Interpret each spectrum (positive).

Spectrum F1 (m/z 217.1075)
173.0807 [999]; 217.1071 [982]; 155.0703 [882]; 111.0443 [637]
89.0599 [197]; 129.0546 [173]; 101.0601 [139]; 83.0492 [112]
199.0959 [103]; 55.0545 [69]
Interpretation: Composition C10H17O5+; not identified further. Confidence 0.99. RT 1.8 min.
Assigned peaks: 55.0545: C4H7+; 83.0492: C5H7O+; 89.0599: C4H9O2+; 101.0601: C5H9O2+; 111.0443: C6H7O2+; 129.0546: C6H9O3+; 155.0703: C8H11O3+; 173.0807: C8H13O4+; 199.0959: C10H15O4+; 217.1071: C10H17O5+ precursor

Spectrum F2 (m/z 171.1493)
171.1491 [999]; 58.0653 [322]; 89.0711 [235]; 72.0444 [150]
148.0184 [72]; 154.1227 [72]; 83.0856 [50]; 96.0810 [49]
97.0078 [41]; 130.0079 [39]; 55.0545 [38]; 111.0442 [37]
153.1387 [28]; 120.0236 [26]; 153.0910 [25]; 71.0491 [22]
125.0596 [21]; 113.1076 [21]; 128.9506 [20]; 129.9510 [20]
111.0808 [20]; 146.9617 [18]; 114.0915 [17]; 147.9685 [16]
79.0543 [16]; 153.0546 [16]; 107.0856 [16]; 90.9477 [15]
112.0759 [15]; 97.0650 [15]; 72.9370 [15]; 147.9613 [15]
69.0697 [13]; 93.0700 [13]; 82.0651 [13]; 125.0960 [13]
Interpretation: C9H19N2O+; most likely C9H18N2O as [M+H]+. No structure assigned. Confidence 0.83. RT 1.3 min.
Chance of each structure for C9H18N2O [M+H]+: CC1(C)CC(=NO)CC(C)(C)N1: 0.10; none of these: 0.90
Assigned peaks: 55.0545: C4H7+; 58.0653: C3H8N+; 69.0697: C5H9+; 71.0491: C4H7O+; 72.0444: C3H6NO+; 79.0543: C6H7+; 82.0651: C5H8N+; 83.0856: C6H11+; 89.0711: C3H9N2O+; 93.0700: C7H9+; 96.0810: C6H10N+; 97.0650: C6H9O+; 107.0856: C8H11+; 111.0808: C7H11O+; 112.0759: C6H10NO+; 113.1076: C6H13N2+; 114.0915: C6H12NO+; 125.0960: C8H13O+; 153.1387: C9H17N2+; 154.1227: C9H16NO+; 171.1491: C9H19N2O+ precursor

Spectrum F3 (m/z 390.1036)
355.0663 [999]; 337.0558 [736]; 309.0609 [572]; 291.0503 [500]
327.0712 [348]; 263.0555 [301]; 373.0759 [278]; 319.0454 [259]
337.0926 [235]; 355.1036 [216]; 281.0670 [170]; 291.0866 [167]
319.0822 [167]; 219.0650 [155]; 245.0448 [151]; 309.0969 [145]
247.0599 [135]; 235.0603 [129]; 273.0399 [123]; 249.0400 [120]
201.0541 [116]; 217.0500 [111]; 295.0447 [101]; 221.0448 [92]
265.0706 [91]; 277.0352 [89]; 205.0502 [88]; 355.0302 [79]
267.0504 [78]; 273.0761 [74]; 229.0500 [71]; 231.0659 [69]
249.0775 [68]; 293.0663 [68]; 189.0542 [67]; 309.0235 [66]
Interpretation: C15H20NO11+; most likely C15H16O11 as [M+NH4]+. No structure assigned. Confidence 1.00. RT 1.2 min.
Assigned peaks: 189.0542: C11H9O3+; 201.0541: C12H9O3+; 205.0502: C11H9O4+; 217.0500: C12H9O4+; 219.0650: C12H11O4+; 221.0448: C11H9O5+; 229.0500: C13H9O4+; 231.0659: C13H11O4+; 235.0603: C12H11O5+; 245.0448: C13H9O5+; 247.0599: C13H11O5+; 249.0400: C12H9O6+; 263.0555: C13H11O6+; 265.0706: C13H13O6+; 267.0504: C12H11O7+; 273.0399: C14H9O6+; 277.0352: C13H9O7+; 281.0670: C13H13O7+; 291.0503: C14H11O7+; 293.0663: C14H13O7+; 295.0447: C13H11O8+; 309.0235: C13H9O9+; 309.0609: C14H13O8+; 319.0454: C15H11O8+; 327.0712: C14H15O9+; 337.0558: C15H13O9+; 355.0663: C15H15O10+; 373.0759: C15H17O11+

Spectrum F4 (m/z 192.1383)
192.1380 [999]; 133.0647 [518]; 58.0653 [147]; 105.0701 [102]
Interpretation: Composition C12H18NO+; not identified further. Confidence 0.91. RT 1.8 min.
Chance of each structure for C12H18NO [M]+: (4-acetylphenyl)methyl-trimethylazanium, CC(=O)c1ccc(C[N+](C)(C)C)cc1: 0.30; none of these: 0.70
Assigned peaks: 58.0653: C3H8N+; 105.0701: C8H9+; 133.0647: C9H9O+; 192.1380: C12H18NO+ precursor

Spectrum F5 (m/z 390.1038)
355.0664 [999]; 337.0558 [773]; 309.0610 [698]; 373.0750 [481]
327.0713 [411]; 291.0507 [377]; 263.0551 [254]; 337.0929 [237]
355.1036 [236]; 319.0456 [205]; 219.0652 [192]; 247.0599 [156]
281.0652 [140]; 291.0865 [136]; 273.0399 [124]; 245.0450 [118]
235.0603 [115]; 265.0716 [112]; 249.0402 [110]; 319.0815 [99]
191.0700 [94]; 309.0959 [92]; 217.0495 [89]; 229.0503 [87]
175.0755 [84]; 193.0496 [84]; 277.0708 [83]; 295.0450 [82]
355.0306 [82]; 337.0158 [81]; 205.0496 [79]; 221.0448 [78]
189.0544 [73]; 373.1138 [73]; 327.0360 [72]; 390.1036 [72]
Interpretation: C15H20NO11+; most likely C15H16O11 as [M+NH4]+. No structure assigned. Confidence 1.00. RT 1.7 min.
Assigned peaks: 175.0755: C11H11O2+; 189.0544: C11H9O3+; 191.0700: C11H11O3+; 193.0496: C10H9O4+; 205.0496: C11H9O4+; 217.0495: C12H9O4+; 219.0652: C12H11O4+; 221.0448: C11H9O5+; 229.0503: C13H9O4+; 235.0603: C12H11O5+; 245.0450: C13H9O5+; 247.0599: C13H11O5+; 249.0402: C12H9O6+; 263.0551: C13H11O6+; 265.0716: C13H13O6+; 273.0399: C14H9O6+; 277.0708: C14H13O6+; 281.0652: C13H13O7+; 291.0507: C14H11O7+; 295.0450: C13H11O8+; 309.0610: C14H13O8+; 319.0456: C15H11O8+; 327.0360: C13H11O10+; 327.0713: C14H15O9+; 337.0558: C15H13O9+; 355.0664: C15H15O10+; 373.0750: C15H17O11+; 390.1036: C15H20NO11+ precursor

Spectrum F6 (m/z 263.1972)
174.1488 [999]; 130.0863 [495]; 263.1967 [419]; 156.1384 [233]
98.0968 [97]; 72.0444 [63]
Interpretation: C12H27N2O4+; most likely C12H26N2O4 as [M+H]+. No structure assigned. Confidence 0.98. RT 1.3 min.
Assigned peaks: 72.0444: C3H6NO+; 98.0968: C6H12N+; 130.0863: C6H12NO2+; 156.1384: C9H18NO+; 174.1488: C9H20NO2+; 263.1967: C12H27N2O4+ precursor

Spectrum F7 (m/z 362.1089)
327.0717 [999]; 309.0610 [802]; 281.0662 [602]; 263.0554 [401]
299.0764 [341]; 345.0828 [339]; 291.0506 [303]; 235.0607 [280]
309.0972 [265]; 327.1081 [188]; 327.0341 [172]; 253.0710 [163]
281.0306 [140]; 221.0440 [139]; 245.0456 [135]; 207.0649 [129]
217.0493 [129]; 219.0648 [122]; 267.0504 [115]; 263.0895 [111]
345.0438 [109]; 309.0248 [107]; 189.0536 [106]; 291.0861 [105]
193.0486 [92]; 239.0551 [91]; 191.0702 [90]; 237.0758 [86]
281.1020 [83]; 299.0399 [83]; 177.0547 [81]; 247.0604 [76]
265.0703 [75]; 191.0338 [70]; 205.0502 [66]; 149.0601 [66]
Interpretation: C14H20NO10+; most likely C14H16O10 as [M+NH4]+. No structure assigned. Confidence 0.99. RT 1.2 min.
Assigned peaks: 149.0601: C9H9O2+; 177.0547: C10H9O3+; 191.0338: C10H7O4+; 191.0702: C11H11O3+; 193.0486: C10H9O4+; 205.0502: C11H9O4+; 207.0649: C11H11O4+; 217.0493: C12H9O4+; 219.0648: C12H11O4+; 221.0440: C11H9O5+; 235.0607: C12H11O5+; 237.0758: C12H13O5+; 239.0551: C11H11O6+; 245.0456: C13H9O5+; 247.0604: C13H11O5+; 253.0710: C12H13O6+; 263.0554: C13H11O6+; 265.0703: C13H13O6+; 267.0504: C12H11O7+; 281.0306: C12H9O8+; 281.0662: C13H13O7+; 291.0506: C14H11O7+; 299.0399: C12H11O9+; 299.0764: C13H15O8+; 309.0610: C14H13O8+; 327.0717: C14H15O9+; 345.0828: C14H17O10+

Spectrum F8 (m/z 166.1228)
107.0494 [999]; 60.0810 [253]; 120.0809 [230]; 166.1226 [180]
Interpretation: Composition C10H16NO+; not identified further. Confidence 1.00. RT 2.1 min.
Assigned peaks: 60.0810: C3H10N+; 107.0494: C7H7O+; 120.0809: C8H10N+; 166.1226: C10H16NO+ precursor

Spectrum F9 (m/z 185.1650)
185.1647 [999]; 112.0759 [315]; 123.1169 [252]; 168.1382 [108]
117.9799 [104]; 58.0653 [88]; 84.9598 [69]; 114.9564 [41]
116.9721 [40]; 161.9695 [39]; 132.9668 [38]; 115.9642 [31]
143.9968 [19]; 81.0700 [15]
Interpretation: Composition C10H21N2O+; not identified further. Confidence 0.96. RT 1.1 min.
Assigned peaks: 58.0653: C3H8N+; 81.0700: C6H9+; 112.0759: C6H10NO+; 123.1169: C9H15+; 168.1382: C10H18NO+; 185.1647: C10H21N2O+ precursor

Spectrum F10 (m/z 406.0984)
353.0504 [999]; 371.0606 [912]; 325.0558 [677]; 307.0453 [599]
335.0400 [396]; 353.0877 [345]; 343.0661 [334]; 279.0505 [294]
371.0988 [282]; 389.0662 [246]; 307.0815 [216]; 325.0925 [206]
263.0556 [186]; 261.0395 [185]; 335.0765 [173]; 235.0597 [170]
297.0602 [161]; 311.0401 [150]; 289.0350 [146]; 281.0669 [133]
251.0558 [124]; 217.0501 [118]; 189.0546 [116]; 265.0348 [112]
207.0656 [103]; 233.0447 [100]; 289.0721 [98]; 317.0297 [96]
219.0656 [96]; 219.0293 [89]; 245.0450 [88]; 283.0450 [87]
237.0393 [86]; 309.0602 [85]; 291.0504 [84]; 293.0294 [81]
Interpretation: C15H20NO12+; most likely C15H16O12 as [M+NH4]+. No structure assigned. Confidence 0.99. RT 1.2 min.
Assigned peaks: 189.0546: C11H9O3+; 207.0656: C11H11O4+; 217.0501: C12H9O4+; 219.0293: C11H7O5+; 219.0656: C12H11O4+; 233.0447: C12H9O5+; 235.0597: C12H11O5+; 237.0393: C11H9O6+; 245.0450: C13H9O5+; 251.0558: C12H11O6+; 261.0395: C13H9O6+; 263.0556: C13H11O6+; 265.0348: C12H9O7+; 279.0505: C13H11O7+; 281.0669: C13H13O7+; 283.0450: C12H11O8+; 289.0350: C14H9O7+; 291.0504: C14H11O7+; 293.0294: C13H9O8+; 297.0602: C13H13O8+; 307.0453: C14H11O8+; 309.0602: C14H13O8+; 311.0401: C13H11O9+; 317.0297: C15H9O8+; 325.0558: C14H13O9+; 335.0400: C15H11O9+; 343.0661: C14H15O10+; 353.0504: C15H13O10+; 371.0606: C15H15O11+

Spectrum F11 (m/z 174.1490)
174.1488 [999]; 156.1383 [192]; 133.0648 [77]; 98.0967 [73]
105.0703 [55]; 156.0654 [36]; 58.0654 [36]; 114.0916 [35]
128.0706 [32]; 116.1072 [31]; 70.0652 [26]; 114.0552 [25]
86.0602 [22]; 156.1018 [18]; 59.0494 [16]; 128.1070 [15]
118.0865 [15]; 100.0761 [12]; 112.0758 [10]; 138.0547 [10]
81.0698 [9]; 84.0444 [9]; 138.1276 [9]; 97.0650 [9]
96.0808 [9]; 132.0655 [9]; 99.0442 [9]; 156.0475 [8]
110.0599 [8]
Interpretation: C9H20NO2+; most likely C9H19NO2 as [M+H]+. No structure assigned. Confidence 0.95. RT 1.2 min.
Assigned peaks: 58.0654: C3H8N+; 59.0494: C3H7O+; 70.0652: C4H8N+; 81.0698: C6H9+; 84.0444: C4H6NO+; 86.0602: C4H8NO+; 96.0808: C6H10N+; 97.0650: C6H9O+; 98.0967: C6H12N+; 100.0761: C5H10NO+; 112.0758: C6H10NO+; 114.0916: C6H12NO+; 116.1072: C6H14NO+; 118.0865: C5H12NO2+; 128.1070: C7H14NO+; 138.1276: C9H16N+; 156.1383: C9H18NO+; 174.1488: C9H20NO2+ precursor

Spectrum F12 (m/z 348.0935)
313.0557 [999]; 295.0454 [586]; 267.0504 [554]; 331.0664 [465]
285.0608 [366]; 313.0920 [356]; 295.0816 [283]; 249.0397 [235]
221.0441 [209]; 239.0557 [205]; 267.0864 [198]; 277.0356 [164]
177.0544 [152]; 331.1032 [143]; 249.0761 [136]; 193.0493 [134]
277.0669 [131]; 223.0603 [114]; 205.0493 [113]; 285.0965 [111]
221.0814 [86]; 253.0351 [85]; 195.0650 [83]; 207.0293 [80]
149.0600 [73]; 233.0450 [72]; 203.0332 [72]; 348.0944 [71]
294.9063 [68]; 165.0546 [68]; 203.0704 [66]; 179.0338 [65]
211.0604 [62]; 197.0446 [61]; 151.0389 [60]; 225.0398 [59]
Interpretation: C13H18NO10+; most likely C13H14O10 as [M+NH4]+. No structure assigned. Confidence 0.99. RT 1.7 min.
Assigned peaks: 149.0600: C9H9O2+; 151.0389: C8H7O3+; 165.0546: C9H9O3+; 177.0544: C10H9O3+; 179.0338: C9H7O4+; 193.0493: C10H9O4+; 195.0650: C10H11O4+; 197.0446: C9H9O5+; 203.0332: C11H7O4+; 203.0704: C12H11O3+; 205.0493: C11H9O4+; 207.0293: C10H7O5+; 211.0604: C10H11O5+; 221.0441: C11H9O5+; 221.0814: C12H13O4+; 223.0603: C11H11O5+; 225.0398: C10H9O6+; 233.0450: C12H9O5+; 239.0557: C11H11O6+; 249.0397: C12H9O6+; 253.0351: C11H9O7+; 267.0504: C12H11O7+; 277.0356: C13H9O7+; 285.0608: C12H13O8+; 295.0454: C13H11O8+; 313.0557: C13H13O9+; 331.0664: C13H15O10+; 348.0944: C13H18NO10+ precursor

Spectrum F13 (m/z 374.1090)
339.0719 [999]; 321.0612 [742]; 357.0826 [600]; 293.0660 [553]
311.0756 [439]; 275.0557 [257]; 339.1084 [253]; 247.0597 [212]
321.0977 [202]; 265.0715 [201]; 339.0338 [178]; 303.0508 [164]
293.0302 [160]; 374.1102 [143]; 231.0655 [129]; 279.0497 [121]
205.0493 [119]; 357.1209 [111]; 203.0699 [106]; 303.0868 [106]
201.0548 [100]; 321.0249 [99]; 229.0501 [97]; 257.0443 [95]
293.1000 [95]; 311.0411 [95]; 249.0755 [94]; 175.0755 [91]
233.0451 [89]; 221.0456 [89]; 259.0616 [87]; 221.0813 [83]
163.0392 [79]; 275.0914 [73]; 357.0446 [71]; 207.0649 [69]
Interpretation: C15H20NO10+; most likely C15H16O10 as [M+NH4]+. No structure assigned. Confidence 0.96. RT 1.7 min.
Assigned peaks: 163.0392: C9H7O3+; 175.0755: C11H11O2+; 201.0548: C12H9O3+; 203.0699: C12H11O3+; 205.0493: C11H9O4+; 207.0649: C11H11O4+; 221.0456: C11H9O5+; 221.0813: C12H13O4+; 229.0501: C13H9O4+; 231.0655: C13H11O4+; 233.0451: C12H9O5+; 247.0597: C13H11O5+; 249.0755: C13H13O5+; 257.0443: C14H9O5+; 259.0616: C14H11O5+; 265.0715: C13H13O6+; 275.0557: C14H11O6+; 279.0497: C13H11O7+; 293.0302: C13H9O8+; 293.0660: C14H13O7+; 303.0508: C15H11O7+; 311.0411: C13H11O9+; 311.0756: C14H15O8+; 321.0612: C15H13O8+; 339.0719: C15H15O9+; 357.0826: C15H17O10+; 374.1102: C15H20NO10+ precursor

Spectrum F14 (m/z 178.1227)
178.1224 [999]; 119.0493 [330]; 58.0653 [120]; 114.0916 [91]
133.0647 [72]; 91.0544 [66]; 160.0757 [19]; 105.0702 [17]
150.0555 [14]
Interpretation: Composition C11H16NO+; not identified further. Confidence 1.00. RT 1.2 min.
Chance of each structure for C11H16NO [M]+: (3-formylphenyl)methyl-trimethylazanium, C[N+](C)(C)Cc1cccc(C=O)c1: 0.17; (2-formylphenyl)methyl-trimethylazanium, C[N+](C)(C)Cc1ccccc1C=O: 0.17; trimethyl(phenacyl)azanium, C[N+](C)(C)CC(=O)c1ccccc1: 0.16; (4-formylphenyl)methyl-trimethylazanium, C[N+](C)(C)Cc1ccc(C=O)cc1: 0.04; none of these: 0.46
Assigned peaks: 58.0653: C3H8N+; 91.0544: C7H7+; 105.0702: C8H9+; 114.0916: C6H12NO+; 119.0493: C8H7O+; 133.0647: C9H9O+; 178.1224: C11H16NO+ precursor

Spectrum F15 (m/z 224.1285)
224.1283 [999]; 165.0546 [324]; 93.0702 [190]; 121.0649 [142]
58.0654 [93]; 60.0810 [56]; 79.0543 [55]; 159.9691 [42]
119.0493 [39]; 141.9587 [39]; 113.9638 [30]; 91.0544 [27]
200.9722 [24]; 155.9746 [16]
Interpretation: Composition C12H18NO3+; not identified further. Confidence 1.00. RT 1.6 min.
Assigned peaks: 58.0654: C3H8N+; 60.0810: C3H10N+; 79.0543: C6H7+; 91.0544: C7H7+; 93.0702: C7H9+; 119.0493: C8H7O+; 121.0649: C8H9O+; 165.0546: C9H9O3+; 224.1283: C12H18NO3+ precursor

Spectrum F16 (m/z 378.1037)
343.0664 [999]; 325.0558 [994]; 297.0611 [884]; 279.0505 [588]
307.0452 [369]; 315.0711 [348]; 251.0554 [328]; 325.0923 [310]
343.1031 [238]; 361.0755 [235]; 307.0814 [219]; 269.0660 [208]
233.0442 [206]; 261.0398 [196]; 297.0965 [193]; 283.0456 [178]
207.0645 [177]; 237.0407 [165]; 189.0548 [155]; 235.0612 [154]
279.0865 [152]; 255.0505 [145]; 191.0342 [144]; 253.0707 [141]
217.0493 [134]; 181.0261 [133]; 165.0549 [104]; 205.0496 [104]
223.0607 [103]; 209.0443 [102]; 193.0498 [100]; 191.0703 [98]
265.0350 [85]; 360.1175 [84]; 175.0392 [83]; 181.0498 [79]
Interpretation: C14H20NO11+; most likely C14H16O11 as [M+NH4]+. No structure assigned. Confidence 1.00. RT 1.2 min.
Assigned peaks: 165.0549: C9H9O3+; 175.0392: C10H7O3+; 181.0498: C9H9O4+; 189.0548: C11H9O3+; 191.0342: C10H7O4+; 191.0703: C11H11O3+; 193.0498: C10H9O4+; 205.0496: C11H9O4+; 207.0645: C11H11O4+; 209.0443: C10H9O5+; 217.0493: C12H9O4+; 223.0607: C11H11O5+; 233.0442: C12H9O5+; 235.0612: C12H11O5+; 237.0407: C11H9O6+; 251.0554: C12H11O6+; 253.0707: C12H13O6+; 255.0505: C11H11O7+; 261.0398: C13H9O6+; 265.0350: C12H9O7+; 269.0660: C12H13O7+; 279.0505: C13H11O7+; 283.0456: C12H11O8+; 297.0611: C13H13O8+; 307.0452: C14H11O8+; 315.0711: C13H15O9+; 325.0558: C14H13O9+; 343.0664: C14H15O10+; 361.0755: C14H17O11+

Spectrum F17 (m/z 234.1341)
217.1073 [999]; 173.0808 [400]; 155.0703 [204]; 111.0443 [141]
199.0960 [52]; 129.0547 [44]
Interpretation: Composition C10H20NO5+; not identified further. Confidence 1.00. RT 1.3 min.
Assigned peaks: 111.0443: C6H7O2+; 129.0547: C6H9O3+; 155.0703: C8H11O3+; 173.0808: C8H13O4+; 199.0960: C10H15O4+; 217.1073: C10H17O5+

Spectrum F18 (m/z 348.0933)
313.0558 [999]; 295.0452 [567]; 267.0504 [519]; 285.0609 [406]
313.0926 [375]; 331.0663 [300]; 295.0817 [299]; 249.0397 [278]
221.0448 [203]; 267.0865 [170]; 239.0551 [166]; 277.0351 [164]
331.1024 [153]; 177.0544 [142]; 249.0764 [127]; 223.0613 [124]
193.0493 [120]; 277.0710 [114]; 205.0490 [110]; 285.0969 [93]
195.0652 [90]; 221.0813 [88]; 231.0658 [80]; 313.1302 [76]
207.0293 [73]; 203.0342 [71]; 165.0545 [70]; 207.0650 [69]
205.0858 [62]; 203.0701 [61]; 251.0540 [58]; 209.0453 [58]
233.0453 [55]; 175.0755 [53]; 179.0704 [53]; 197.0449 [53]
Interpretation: C13H18NO10+; most likely C13H14O10 as [M+NH4]+. No structure assigned. Confidence 0.99. RT 1.2 min.
Assigned peaks: 165.0545: C9H9O3+; 175.0755: C11H11O2+; 177.0544: C10H9O3+; 179.0704: C10H11O3+; 193.0493: C10H9O4+; 195.0652: C10H11O4+; 197.0449: C9H9O5+; 203.0342: C11H7O4+; 203.0701: C12H11O3+; 205.0490: C11H9O4+; 205.0858: C12H13O3+; 207.0293: C10H7O5+; 207.0650: C11H11O4+; 209.0453: C10H9O5+; 221.0448: C11H9O5+; 221.0813: C12H13O4+; 223.0613: C11H11O5+; 233.0453: C12H9O5+; 239.0551: C11H11O6+; 249.0397: C12H9O6+; 251.0540: C12H11O6+; 267.0504: C12H11O7+; 277.0351: C13H9O7+; 285.0609: C12H13O8+; 295.0452: C13H11O8+; 313.0558: C13H13O9+; 331.0663: C13H15O10+

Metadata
Source given for the study: Cyanobacteria
Instrument: Q Exactive
Preparation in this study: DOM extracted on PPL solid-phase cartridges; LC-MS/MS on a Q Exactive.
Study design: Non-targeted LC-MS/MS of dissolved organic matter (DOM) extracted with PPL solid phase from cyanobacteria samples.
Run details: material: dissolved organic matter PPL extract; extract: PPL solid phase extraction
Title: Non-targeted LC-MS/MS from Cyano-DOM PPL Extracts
